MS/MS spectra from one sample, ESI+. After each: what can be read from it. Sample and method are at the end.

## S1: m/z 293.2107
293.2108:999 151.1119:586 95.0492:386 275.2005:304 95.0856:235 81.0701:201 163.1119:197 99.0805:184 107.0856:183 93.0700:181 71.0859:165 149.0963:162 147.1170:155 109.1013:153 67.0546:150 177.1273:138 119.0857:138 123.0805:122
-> Peaks explained: 151.1119 C10H15O+, 95.0492 C6H7O+. Ion formula C18H29O3+; adduct and structure open. Estimated probability 1.00. tR 3.2 min.

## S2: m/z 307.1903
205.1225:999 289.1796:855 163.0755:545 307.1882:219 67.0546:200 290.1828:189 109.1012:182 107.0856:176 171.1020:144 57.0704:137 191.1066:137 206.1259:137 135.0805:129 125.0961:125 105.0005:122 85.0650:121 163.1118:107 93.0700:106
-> Fragments: 289.1796 C18H25O3+, 205.1225 C13H17O2+, 163.0755 C10H11O2+. Ion formula C18H27O4+; adduct and structure open. Estimated probability 1.00. tR 3.4 min.

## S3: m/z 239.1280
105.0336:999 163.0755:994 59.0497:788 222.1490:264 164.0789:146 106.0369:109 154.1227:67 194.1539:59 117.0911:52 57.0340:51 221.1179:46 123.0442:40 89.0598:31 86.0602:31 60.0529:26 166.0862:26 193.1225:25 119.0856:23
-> Peaks explained: 221.1179 C13H17O3+, 163.0755 C10H11O2+, 117.0911 C6H13O2+, 105.0336 C7H5O+, 59.0497 C3H7O+, 57.0340 C3H5O+. C13H19O4+; most likely C13H18O4 as [M+H]+. No structure assigned. Likely class: Benzene and substituted derivatives. Estimated probability 0.99. tR 3.1 min.
Ranked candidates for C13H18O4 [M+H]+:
1-(2-hydroxypropoxy)propan-2-yl benzoate, CC(O)COCC(C)OC(=O)c1ccccc1 (0.10)
something else (0.90)

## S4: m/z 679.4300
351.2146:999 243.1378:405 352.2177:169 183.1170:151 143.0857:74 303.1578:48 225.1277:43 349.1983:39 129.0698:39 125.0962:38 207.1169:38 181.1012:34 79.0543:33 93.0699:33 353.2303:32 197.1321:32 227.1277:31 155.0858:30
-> No confident match or formula. tR 3.2 min.

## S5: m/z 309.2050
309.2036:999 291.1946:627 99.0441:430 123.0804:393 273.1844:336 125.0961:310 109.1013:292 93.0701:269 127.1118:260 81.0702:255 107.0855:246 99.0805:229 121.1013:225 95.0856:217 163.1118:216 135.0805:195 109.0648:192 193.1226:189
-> Fragment formulas: 291.1946 C18H27O3+, 125.0961 C8H13O+, 123.0804 C8H11O+, 109.1013 C8H13+, 99.0441 C5H7O2+, 93.0701 C7H9+. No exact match. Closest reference: FA 18:3;O2 ([M+H-H2O]+ 293.2111), shifted by +15.9949 (+O). That gives C18H29O4+. The formula is firmer than the structure. tR 3.0 min.

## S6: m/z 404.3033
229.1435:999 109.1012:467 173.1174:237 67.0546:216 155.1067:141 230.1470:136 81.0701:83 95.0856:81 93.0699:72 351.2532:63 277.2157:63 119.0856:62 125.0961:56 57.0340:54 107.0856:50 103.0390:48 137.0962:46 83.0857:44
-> Assigned ions: 229.1435 C12H21O4+, 109.1012 C8H13+. C21H42NO6+; most likely C21H38O6 as [M+NH4]+. No structure assigned. Estimated probability 0.98. tR 3.4 min.

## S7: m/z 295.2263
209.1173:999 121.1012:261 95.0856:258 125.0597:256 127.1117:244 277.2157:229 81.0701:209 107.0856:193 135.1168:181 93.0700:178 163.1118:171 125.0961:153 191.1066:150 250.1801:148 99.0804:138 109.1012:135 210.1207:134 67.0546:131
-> Ion formula C18H31O3+; adduct and structure open. Estimated probability 1.00. tR 3.4 min.

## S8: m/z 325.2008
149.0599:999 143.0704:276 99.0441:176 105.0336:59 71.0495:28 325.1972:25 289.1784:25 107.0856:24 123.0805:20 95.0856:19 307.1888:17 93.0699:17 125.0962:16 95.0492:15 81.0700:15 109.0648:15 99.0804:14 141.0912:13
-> Fragments: 149.0599 C9H9O2+, 143.0704 C7H11O3+, 99.0441 C5H7O2+. Ion formula C18H29O5+; adduct and structure open. Likely class: Benzene and substituted derivatives. Estimated probability 0.99. tR 3.1 min.

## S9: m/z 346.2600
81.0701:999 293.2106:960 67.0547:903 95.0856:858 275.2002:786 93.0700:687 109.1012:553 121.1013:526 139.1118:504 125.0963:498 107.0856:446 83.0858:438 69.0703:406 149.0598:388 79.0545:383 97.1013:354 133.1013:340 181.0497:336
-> Peaks explained: 293.2106 C18H29O3+, 81.0701 C6H9+, 67.0547 C5H7+. C18H36NO5+; most likely C18H32O5 as [M+NH4]+. No structure assigned. Estimated probability 0.97. tR 3.0 min.

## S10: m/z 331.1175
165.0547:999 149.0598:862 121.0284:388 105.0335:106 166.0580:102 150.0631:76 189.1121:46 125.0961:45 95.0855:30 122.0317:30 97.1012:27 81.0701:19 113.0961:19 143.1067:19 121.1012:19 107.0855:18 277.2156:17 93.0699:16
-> Fragments: 165.0547 C9H9O3+, 149.0598 C9H9O2+. C18H19O6+; most likely C18H18O6 as [M+H]+. No structure assigned. Likely class: Benzene and substituted derivatives. Estimated probability 0.98. tR 3.3 min.
Ranked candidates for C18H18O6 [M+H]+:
O=C(OCCOCCOC(=O)c1ccc(O)cc1)c1ccccc1 (in silico) (0.15)
O=C(OCCOCCOC(=O)c1ccccc1O)c1ccccc1 (in silico) (0.03)
something else (0.82)

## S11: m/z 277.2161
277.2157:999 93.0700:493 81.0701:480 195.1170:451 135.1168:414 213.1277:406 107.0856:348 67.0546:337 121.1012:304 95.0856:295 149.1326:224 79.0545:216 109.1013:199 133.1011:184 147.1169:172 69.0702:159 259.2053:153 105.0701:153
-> Peaks explained: 135.1168 C10H15+, 107.0856 C8H11+, 93.0700 C7H9+, 81.0701 C6H9+. Ion formula C18H29O2+; adduct and structure open. Estimated probability 1.00. tR 3.3 min.

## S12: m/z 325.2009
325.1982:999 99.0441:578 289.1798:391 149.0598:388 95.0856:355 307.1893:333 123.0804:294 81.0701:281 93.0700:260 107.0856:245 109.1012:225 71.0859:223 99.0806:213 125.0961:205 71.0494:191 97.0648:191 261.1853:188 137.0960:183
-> Fragment formulas: 289.1798 C18H25O3+, 149.0598 C9H9O2+, 99.0441 C5H7O2+, 95.0856 C7H11+. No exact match. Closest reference: FA 18:2;O3 ([M+H-2H2O]+ 293.2111), shifted by +31.9898 (+O2). Ion formula C18H29O5+. The link is tentative. tR 3.3 min.

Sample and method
Organism or sample type: Homo sapiens
MS platform: Q Exactive
Material: arm skin swab
Extract: ethanol-water (9:1)
Method: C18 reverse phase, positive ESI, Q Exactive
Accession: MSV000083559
